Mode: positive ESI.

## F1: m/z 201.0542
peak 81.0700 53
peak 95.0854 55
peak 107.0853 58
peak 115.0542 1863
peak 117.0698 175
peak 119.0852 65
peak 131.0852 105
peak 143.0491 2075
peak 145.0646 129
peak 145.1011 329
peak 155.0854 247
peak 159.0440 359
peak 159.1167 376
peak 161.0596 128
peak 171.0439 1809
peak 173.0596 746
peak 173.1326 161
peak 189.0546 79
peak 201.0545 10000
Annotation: Composition C12H9O3+; not identified further. Confidence 1.00. Elutes at 12.3 min.
Assigned peaks: 201.0545 precursor | 173.0596 C11H9O2+ loss of CO | 171.0439 C11H7O2+ loss of CH2O | 159.0440 C10H7O2+ loss of C2H2O | 145.0646 C10H9O+ loss of C2O2 | 143.0491 C10H7O+ loss of C2H2O2 | 117.0698 C9H9+ loss of C3O3 | 115.0542 C9H7+ loss of C3H2O3

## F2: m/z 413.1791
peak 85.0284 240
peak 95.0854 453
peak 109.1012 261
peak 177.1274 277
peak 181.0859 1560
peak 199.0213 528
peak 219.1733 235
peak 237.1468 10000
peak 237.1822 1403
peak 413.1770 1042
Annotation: Ion C18H30NaO9+, likely [M+Na]+ of C18H30O9; structure open. Confidence 0.96. Elutes at 12.3 min.
Assigned peaks: 413.1770 precursor | 237.1822 C13H26NaO2+ loss of C5H4O7 | 237.1468 C12H22NaO3+ loss of C6H8O6 | 199.0213 C6H8NaO6+ | 181.0859 C10H13O3+ | 95.0854 C7H11+

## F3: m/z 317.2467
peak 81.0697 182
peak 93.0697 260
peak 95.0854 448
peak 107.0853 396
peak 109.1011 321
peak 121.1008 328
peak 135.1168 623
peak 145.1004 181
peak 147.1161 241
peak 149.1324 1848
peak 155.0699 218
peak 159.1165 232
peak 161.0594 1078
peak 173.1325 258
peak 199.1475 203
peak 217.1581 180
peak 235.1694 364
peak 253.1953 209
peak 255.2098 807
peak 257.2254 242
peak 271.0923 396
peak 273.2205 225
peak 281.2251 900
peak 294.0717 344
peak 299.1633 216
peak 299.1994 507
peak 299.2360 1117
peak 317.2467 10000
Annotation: Composition C21H33O2+; not identified further. Confidence 1.00. Elutes at 12.4 min.
Assigned peaks: 317.2467 precursor | 299.2360 C21H31O+ loss of H2O | 273.2205 C19H29O+ loss of C2H4O | 257.2254 C19H29+ loss of C2H4O2 | 255.2098 C19H27+ loss of C2H6O2 | 253.1953 C19H25+ loss of C2H8O2 | 235.1694 C15H23O2+ loss of C6H10 | 217.1581 C15H21O+ loss of C6H12O | 199.1475 C15H19+ loss of C6H14O2 | 173.1325 C13H17+ loss of C8H16O2 | 161.0594 C10H9O2+ loss of C11H24 | 159.1165 C12H15+ loss of C9H18O2 | 149.1324 C11H17+ loss of C10H16O2 | 147.1161 C11H15+ loss of C10H18O2 | 145.1004 C11H13+ loss of C10H20O2 | 135.1168 C10H15+ loss of C11H18O2 | 121.1008 C9H13+ loss of C12H20O2 | 109.1011 C8H13+ | 107.0853 C8H11+ | 95.0854 C7H11+ | 93.0697 C7H9+ | 81.0697 C6H9+

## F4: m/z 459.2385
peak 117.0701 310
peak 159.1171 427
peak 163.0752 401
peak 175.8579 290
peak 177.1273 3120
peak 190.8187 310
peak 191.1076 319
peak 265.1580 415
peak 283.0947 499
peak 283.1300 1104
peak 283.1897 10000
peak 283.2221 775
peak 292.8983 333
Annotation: Unassigned. Elutes at 12.4 min.

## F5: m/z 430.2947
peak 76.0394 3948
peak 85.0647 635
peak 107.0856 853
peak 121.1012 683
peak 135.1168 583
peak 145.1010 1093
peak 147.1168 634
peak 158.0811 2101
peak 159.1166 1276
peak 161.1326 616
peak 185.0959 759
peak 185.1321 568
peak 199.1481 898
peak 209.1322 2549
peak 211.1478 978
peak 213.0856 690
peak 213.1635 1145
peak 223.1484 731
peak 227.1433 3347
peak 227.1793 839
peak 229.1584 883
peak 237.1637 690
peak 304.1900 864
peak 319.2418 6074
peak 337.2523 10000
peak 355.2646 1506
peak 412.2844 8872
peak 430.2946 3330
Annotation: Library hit: glycocholic acid; C26H43NO6; [M+H-2H2O]+; CC(CCC(=O)NCC(=O)O)C1CCC2C3C(O)CC4CC(O)CCC4(C)C3CC(O)C12C. Compound class: Lipids and lipid-like molecules > Steroids and steroid derivatives. Elutes at 12.4 min.
Assigned peaks: 430.2946 precursor | 412.2844 C26H38NO3+ loss of H2O | 337.2523 C24H33O+ loss of C2H7NO3 | 319.2418 C24H31+ loss of C2H9NO4 | 237.1637 C18H21+ loss of C8H19NO4 | 229.1584 C16H21O+ | 227.1793 C17H23+ | 227.1433 C16H19O+ | 223.1484 C17H19+ | 213.1635 C16H21+ | 211.1478 C16H19+ | 209.1322 C16H17+ | 199.1481 C15H19+ | 185.1321 C14H17+ | 161.1326 C12H17+ | 159.1166 C12H15+ | 158.0811 C7H12NO3+ | 147.1168 C11H15+ | 145.1010 C11H13+ | 135.1168 C10H15+ | 121.1012 C9H13+ | 107.0856 C8H11+ | 85.0647 C5H9O+ | 76.0394 C2H6NO2+

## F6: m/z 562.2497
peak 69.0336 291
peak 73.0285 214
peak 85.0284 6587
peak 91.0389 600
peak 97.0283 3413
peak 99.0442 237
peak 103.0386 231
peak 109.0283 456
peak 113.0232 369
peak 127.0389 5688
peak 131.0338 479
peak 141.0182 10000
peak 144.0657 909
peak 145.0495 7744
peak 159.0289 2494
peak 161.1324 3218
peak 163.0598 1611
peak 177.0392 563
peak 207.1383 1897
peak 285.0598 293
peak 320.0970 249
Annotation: Ion C25H40NO13+, likely [M+NH4]+ of C25H36O13; structure open. Class: Organooxygen compounds. Confidence 0.99. Elutes at 12.4 min.
Assigned peaks: 207.1383 C13H19O2+ | 177.0392 C6H9O6+ | 163.0598 C6H11O5+ | 161.1324 C12H17+ | 159.0289 C6H7O5+ | 145.0495 C6H9O4+ | 141.0182 C6H5O4+ | 131.0338 C5H7O4+ | 127.0389 C6H7O3+ | 109.0283 C6H5O2+ | 97.0283 C5H5O2+ | 91.0389 C3H7O3+ | 85.0284 C4H5O2+

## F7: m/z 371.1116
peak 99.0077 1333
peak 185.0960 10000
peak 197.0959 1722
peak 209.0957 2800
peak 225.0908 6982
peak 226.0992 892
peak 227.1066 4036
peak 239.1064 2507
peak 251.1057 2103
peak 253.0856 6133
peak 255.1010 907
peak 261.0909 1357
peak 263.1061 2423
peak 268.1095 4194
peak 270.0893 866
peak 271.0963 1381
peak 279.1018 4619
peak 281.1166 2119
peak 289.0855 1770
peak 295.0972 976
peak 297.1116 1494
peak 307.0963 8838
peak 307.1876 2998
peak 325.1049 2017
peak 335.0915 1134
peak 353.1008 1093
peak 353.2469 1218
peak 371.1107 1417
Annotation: Ion formula probably C20H19O7+. Confidence 0.63. Elutes at 12.4 min.
Assigned peaks: 371.1107 precursor | 353.1008 C20H17O6+ loss of H2O | 335.0915 C20H15O5+ loss of 2 H2O | 307.0963 C19H15O4+ loss of CH2O2 + H2O | 297.1116 C18H17O4+ loss of C2H2O3 | 295.0972 C18H15O4+ loss of C2H4O3 | 289.0855 C19H13O3+ loss of CH6O4 | 281.1166 C18H17O3+ loss of C2H2O4 | 279.1018 C18H15O3+ loss of C2H4O4 | 271.0963 C16H15O4+ loss of C4H4O3 | 268.1095 C17H16O3+• | 263.1061 C18H15O2+ loss of C2H4O5 | 261.0909 C18H13O2+ loss of C2H6O5 | 255.1010 C16H15O3+ loss of C4H4O4 | 253.0856 C16H13O3+ loss of C4H6O4 | 251.1057 C17H15O2+ loss of C3H4O5 | 239.1064 C16H15O2+ loss of C4H4O5 | 227.1066 C15H15O2+ loss of C5H4O5 | 225.0908 C15H13O2+ loss of C5H6O5 | 209.0957 C15H13O+ loss of C5H6O6 | 197.0959 C14H13O+ loss of C6H6O6 | 185.0960 C13H13O+ loss of C7H6O6 | 99.0077 C4H3O3+

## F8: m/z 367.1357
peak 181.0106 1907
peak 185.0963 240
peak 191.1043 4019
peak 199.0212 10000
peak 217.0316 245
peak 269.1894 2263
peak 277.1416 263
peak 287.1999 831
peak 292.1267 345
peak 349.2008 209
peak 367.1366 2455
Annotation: Ion C16H24NaO8+, likely [M+Na]+ of C16H24O8; structure open. Class: Organooxygen compounds. Confidence 0.98. Elutes at 12.4 min.
Assigned peaks: 367.1366 precursor | 199.0212 C6H8NaO6+ loss of C10H16O2 | 191.1043 C10H16NaO2+ loss of C6H8O6 | 181.0106 C6H6NaO5+ loss of C10H18O3

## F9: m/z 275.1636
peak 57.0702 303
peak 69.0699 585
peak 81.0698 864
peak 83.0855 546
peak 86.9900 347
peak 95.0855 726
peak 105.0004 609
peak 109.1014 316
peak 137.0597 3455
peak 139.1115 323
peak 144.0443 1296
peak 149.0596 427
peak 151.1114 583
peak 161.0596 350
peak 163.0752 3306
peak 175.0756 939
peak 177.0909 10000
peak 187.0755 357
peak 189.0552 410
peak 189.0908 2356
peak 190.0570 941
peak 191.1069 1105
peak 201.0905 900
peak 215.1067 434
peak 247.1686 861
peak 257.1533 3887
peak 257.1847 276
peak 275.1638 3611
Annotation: Composition C17H23O3+; not identified further. Confidence 1.00. Elutes at 12.4 min.
Assigned peaks: 275.1638 precursor | 257.1533 C17H21O2+ loss of H2O | 247.1686 C16H23O2+ loss of CO | 215.1067 C14H15O2+ loss of C3H8O | 201.0905 C13H13O2+ loss of C4H10O | 191.1069 C12H15O2+ loss of C5H8O | 189.0908 C12H13O2+ loss of C5H10O | 189.0552 C11H9O3+ loss of C6H14 | 177.0909 C11H13O2+ loss of C6H10O | 175.0756 C11H11O2+ loss of C6H12O | 163.0752 C10H11O2+ loss of C7H12O | 151.1114 C10H15O+ loss of C7H8O2 | 149.0596 C9H9O2+ loss of C8H14O | 137.0597 C8H9O2+ loss of C9H14O | 95.0855 C7H11+ loss of C10H12O3 | 83.0855 C6H11+ loss of C11H12O3 | 81.0698 C6H9+ loss of C11H14O3 | 69.0699 C5H9+

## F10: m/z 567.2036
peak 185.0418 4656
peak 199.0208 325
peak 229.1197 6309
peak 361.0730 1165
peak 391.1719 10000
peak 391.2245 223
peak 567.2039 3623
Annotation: Ion C25H36NaO13+, likely [M+Na]+ of C25H36O13; structure open. Confidence 0.98. Elutes at 12.5 min.
Assigned peaks: 567.2039 precursor | 391.1719 C19H28NaO7+ loss of C6H8O6 | 361.0730 C12H18NaO11+ | 229.1197 C13H18NaO2+ | 185.0418 C6H10NaO5+

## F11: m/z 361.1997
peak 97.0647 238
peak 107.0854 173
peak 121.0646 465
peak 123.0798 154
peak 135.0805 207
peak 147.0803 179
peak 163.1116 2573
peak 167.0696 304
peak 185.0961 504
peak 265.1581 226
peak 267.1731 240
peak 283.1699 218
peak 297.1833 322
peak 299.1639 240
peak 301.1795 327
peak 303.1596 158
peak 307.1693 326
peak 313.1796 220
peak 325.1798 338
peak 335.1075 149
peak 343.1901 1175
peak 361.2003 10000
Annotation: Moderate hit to Cortisone, CC12CCC(=O)C=C1CCC1C2C(=O)CC2(C)C1CCC2(O)C(=O)CO; C21H28O5 as [M+H]+. The formula is firmer than the structure. Compound class: Steroids and steroid derivatives. Elutes at 12.5 min.
Assigned peaks: 361.2003 precursor | 343.1901 C21H27O4+ loss of H2O | 325.1798 C21H25O3+ loss of 2 H2O | 313.1796 C20H25O3+ loss of CH4O2 | 307.1693 C21H23O2+ loss of 3 H2O | 301.1795 C19H25O3+ loss of C2H4O2 | 299.1639 C19H23O3+ loss of C2H6O2 | 283.1699 C19H23O2+ loss of C2H6O3 | 265.1581 C19H21O+ loss of C2H8O4 | 163.1116 C11H15O+ loss of C10H14O4 | 147.0803 C10H11O+ | 135.0805 C9H11O+ | 123.0798 C8H11O+ | 121.0646 C8H9O+ | 107.0854 C8H11+ | 97.0647 C6H9O+

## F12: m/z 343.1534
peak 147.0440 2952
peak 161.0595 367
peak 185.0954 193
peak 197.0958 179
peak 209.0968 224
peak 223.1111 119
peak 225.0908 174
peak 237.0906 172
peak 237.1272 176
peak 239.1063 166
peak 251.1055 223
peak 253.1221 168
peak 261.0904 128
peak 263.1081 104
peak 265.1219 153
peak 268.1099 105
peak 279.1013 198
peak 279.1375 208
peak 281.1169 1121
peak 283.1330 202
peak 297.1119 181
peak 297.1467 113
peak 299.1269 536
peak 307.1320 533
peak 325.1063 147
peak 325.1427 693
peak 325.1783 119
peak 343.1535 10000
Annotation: Composition C20H23O5+; not identified further. Confidence 1.00. Elutes at 12.5 min.
Assigned peaks: 343.1535 precursor | 325.1427 C20H21O4+ loss of H2O | 307.1320 C20H19O3+ loss of 2 H2O | 299.1269 C18H19O4+ loss of C2H4O | 297.1119 C18H17O4+ loss of C2H6O | 283.1330 C18H19O3+ loss of C2H4O2 | 281.1169 C18H17O3+ loss of C2H6O2 | 279.1375 C19H19O2+ loss of CH2O2 + H2O | 279.1013 C18H15O3+ loss of C2H8O2 | 265.1219 C18H17O2+ loss of C2H6O3 | 261.0904 C18H13O2+ loss of C2H10O3 | 253.1221 C17H17O2+ loss of C3H6O3 | 239.1063 C16H15O2+ loss of C4H8O3 | 237.1272 C17H17O+ loss of C3H6O4 | 237.0906 C16H13O2+ loss of C4H10O3 | 225.0908 C15H13O2+ loss of C5H10O3 | 223.1111 C16H15O+ loss of C4H8O4 | 209.0968 C15H13O+ loss of C5H10O4 | 197.0958 C14H13O+ loss of C6H10O4 | 185.0954 C13H13O+ loss of C7H10O4 | 161.0595 C10H9O2+ loss of C10H14O3 | 147.0440 C9H7O2+ loss of C11H16O3

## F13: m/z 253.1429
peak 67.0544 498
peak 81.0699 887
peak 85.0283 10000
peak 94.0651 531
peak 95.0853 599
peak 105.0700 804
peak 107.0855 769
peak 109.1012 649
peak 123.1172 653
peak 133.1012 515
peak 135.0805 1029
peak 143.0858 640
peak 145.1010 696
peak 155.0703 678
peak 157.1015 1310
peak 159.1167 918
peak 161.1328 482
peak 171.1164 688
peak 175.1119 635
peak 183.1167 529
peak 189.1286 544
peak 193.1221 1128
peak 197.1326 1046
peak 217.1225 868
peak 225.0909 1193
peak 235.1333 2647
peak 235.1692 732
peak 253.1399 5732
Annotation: Composition C14H21O4+; not identified further. Confidence 0.99. Elutes at 12.5 min.
Assigned peaks: 235.1333 C14H19O3+ loss of H2O | 217.1225 C14H17O2+ loss of 2 H2O | 193.1221 C12H17O2+ loss of C2H4O2 | 175.1119 C12H15O+ loss of C2H6O3 | 171.1164 C13H15+ loss of CH6O4 | 161.1328 C12H17+ loss of C2H4O4 | 159.1167 C12H15+ loss of C2H6O4 | 157.1015 C12H13+ loss of C2H8O4 | 155.0703 C8H11O3+ loss of C6H10O | 145.1010 C11H13+ loss of C3H8O4 | 143.0858 C11H11+ loss of C3H10O4 | 135.0805 C9H11O+ loss of C5H10O3 | 133.1012 C10H13+ loss of C4H8O4 | 123.1172 C9H15+ loss of C5H6O4 | 109.1012 C8H13+ loss of C6H8O4 | 107.0855 C8H11+ loss of C6H10O4 | 105.0700 C8H9+ loss of C6H12O4 | 95.0853 C7H11+ loss of C7H10O4 | 85.0283 C4H5O2+ loss of C10H16O2 | 81.0699 C6H9+ loss of C8H12O4 | 67.0544 C5H7+ loss of C9H14O4

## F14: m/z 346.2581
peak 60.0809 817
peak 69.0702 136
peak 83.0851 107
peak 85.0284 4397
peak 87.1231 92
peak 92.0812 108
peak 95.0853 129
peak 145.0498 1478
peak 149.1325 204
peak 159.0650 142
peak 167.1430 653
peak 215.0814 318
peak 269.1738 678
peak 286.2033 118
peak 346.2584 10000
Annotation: Lipid: CAR 11:0;O (C18H35NO5, [M+H]+). Elutes at 12.5 min.
Assigned peaks: 346.2584 precursor | 269.1738 C15H25O4+ loss of C3H11NO | 167.1430 C11H19O+ loss of C7H17NO4 | 149.1325 C11H17+ loss of C7H19NO5 | 145.0498 C6H9O4+ | 85.0284 C4H5O2+ | 60.0809 C3H10N+

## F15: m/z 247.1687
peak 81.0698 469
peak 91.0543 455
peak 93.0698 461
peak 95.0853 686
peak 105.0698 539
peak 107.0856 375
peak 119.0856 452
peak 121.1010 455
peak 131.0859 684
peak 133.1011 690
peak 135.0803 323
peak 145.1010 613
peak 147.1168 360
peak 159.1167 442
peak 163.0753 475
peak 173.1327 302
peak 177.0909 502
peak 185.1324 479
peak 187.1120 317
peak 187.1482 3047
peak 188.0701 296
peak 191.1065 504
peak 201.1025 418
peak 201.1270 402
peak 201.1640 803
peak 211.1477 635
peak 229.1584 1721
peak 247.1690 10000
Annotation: Composition C16H23O2+; not identified further. Confidence 0.99. Elutes at 12.5 min.
Assigned peaks: 247.1690 precursor | 229.1584 C16H21O+ loss of H2O | 211.1477 C16H19+ loss of 2 H2O | 201.1640 C15H21+ loss of CH2O2 | 201.1270 C14H17O+ loss of C2H6O | 191.1065 C12H15O2+ loss of C4H8 | 187.1482 C14H19+ loss of C2H4O2 | 187.1120 C13H15O+ loss of C3H8O | 185.1324 C14H17+ loss of C2H6O2 | 177.0909 C11H13O2+ loss of C5H10 | 173.1327 C13H17+ loss of C3H6O2 | 163.0753 C10H11O2+ loss of C6H12 | 159.1167 C12H15+ loss of C4H8O2 | 147.1168 C11H15+ loss of C5H8O2 | 145.1010 C11H13+ loss of C5H10O2 | 135.0803 C9H11O+ loss of C7H12O | 133.1011 C10H13+ loss of C6H10O2 | 131.0859 C10H11+ loss of C6H12O2 | 121.1010 C9H13+ loss of C7H10O2 | 119.0856 C9H11+ loss of C7H12O2 | 107.0856 C8H11+ loss of C8H12O2 | 105.0698 C8H9+ loss of C8H14O2 | 95.0853 C7H11+ loss of C9H12O2 | 93.0698 C7H9+ loss of C9H14O2 | 91.0543 C7H7+ loss of C9H16O2 | 81.0698 C6H9+ loss of C10H14O2

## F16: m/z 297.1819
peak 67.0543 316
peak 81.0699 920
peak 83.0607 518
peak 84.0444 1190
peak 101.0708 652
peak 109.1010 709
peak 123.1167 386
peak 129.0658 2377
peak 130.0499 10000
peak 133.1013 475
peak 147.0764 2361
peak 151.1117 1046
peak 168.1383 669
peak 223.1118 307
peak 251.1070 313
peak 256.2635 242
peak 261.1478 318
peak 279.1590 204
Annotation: Ion C15H25N2O4+, likely [M+H]+ of C15H24N2O4; structure open. Class: Carboxylic acids and derivatives. Confidence 0.74. Elutes at 12.5 min.
Assigned peaks: 168.1383 C10H18NO+ loss of C5H7NO3 | 151.1117 C10H15O+ loss of C5H10N2O3 | 147.0764 C5H11N2O3+ loss of C10H14O | 133.1013 C10H13+ loss of C5H12N2O4 | 130.0499 C5H8NO3+ loss of C10H17NO | 129.0658 C5H9N2O2+ loss of C10H16O2 | 109.1010 C8H13+ loss of C7H12N2O4 | 101.0708 C4H9N2O+ loss of C11H16O3 | 84.0444 C4H6NO+ | 83.0607 C4H7N2+ | 81.0699 C6H9+

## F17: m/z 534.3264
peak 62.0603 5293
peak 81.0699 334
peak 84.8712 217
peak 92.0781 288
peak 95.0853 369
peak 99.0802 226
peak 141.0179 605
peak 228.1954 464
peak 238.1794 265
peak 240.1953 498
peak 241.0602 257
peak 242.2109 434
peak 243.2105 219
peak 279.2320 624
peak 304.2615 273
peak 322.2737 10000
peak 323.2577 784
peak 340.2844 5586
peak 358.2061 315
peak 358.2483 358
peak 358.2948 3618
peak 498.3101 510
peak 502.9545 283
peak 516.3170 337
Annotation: Composition C26H48NO10+; not identified further. Confidence 1.00. Elutes at 12.5 min.
Assigned peaks: 358.2948 C20H40NO4+ loss of C6H8O6 | 340.2844 C20H38NO3+ loss of C6H10O7 | 323.2577 C20H35O3+ | 322.2737 C20H36NO2+ | 279.2320 C18H31O2+ | 242.2109 C14H28NO2+ | 240.1953 C14H26NO2+ | 228.1954 C13H26NO2+ | 141.0179 C6H5O4+ | 62.0603 C2H8NO+

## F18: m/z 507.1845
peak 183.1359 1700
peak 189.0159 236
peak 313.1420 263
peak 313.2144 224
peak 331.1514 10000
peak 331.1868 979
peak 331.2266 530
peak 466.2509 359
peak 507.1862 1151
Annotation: Unassigned. Elutes at 12.5 min.

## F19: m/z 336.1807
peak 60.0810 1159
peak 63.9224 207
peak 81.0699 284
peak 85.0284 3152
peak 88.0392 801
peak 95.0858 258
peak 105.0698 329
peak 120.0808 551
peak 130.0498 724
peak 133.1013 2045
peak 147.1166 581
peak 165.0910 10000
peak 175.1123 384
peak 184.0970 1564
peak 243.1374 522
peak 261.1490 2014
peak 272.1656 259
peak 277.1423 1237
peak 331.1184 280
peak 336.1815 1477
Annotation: Ion C18H26NO5+, likely [M+H]+ of C18H25NO5; structure open. Class: Carboxylic acids and derivatives. Confidence 0.93. Elutes at 12.5 min.
Assigned peaks: 336.1815 precursor | 277.1423 C16H21O4+ loss of C2H5NO | 261.1490 C16H21O3+ loss of C2H5NO2 | 243.1374 C16H19O2+ loss of C2H7NO3 | 184.0970 C9H14NO3+ loss of C9H12O2 | 165.0910 C10H13O2+ loss of C8H13NO3 | 147.1166 C11H15+ loss of C7H11NO5 | 133.1013 C10H13+ | 130.0498 C5H8NO3+ | 120.0808 C8H10N+ | 88.0392 C3H6NO2+ | 85.0284 C4H5O2+ | 60.0810 C3H10N+
Chance of each structure for C18H25NO5 [M+H]+: alpha-CEHC glycine, Cc1c(C)c2c(c(C)c1O)CCC(C)(CCC(=O)NCC(=O)O)O2 0.49 | Cc1c(C)c(O)c(C=CC(C)CCC(=O)NCC(=O)O)c(C)c1O (in silico) 0.04 | something else 0.47

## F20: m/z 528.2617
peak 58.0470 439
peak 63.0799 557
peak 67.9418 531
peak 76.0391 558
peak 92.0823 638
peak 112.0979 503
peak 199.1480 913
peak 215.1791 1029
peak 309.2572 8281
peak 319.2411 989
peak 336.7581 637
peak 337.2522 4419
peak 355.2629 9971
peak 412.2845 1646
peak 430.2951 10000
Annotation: Ion C26H42NO8S+, likely [M+H]+ of C26H41NO8S; structure open. Class: Steroids and steroid derivatives. Confidence 0.97. Elutes at 12.6 min.
Assigned peaks: 430.2951 C26H40NO4+ loss of H2O4S | 355.2629 C24H35O2+ loss of C2H7NO6S | 337.2522 C24H33O+ loss of C2H9NO7S | 319.2411 C24H31+ | 309.2572 C23H33+ | 215.1791 C16H23+ | 199.1480 C15H19+ | 76.0391 C2H6NO2+
Chance of each structure for C26H41NO8S [M+H]+: CC(CCC(=O)NCC(=O)O)C1CCC2C3CCC4CC(OS(=O)(=O)O)CCC4(C)C3CC(=O)C12C (in silico) 0.22 | something else 0.78

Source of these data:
Species: Homo sapiens
Material: urine
Method: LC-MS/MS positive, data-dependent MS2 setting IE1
Treatment: smokers
Data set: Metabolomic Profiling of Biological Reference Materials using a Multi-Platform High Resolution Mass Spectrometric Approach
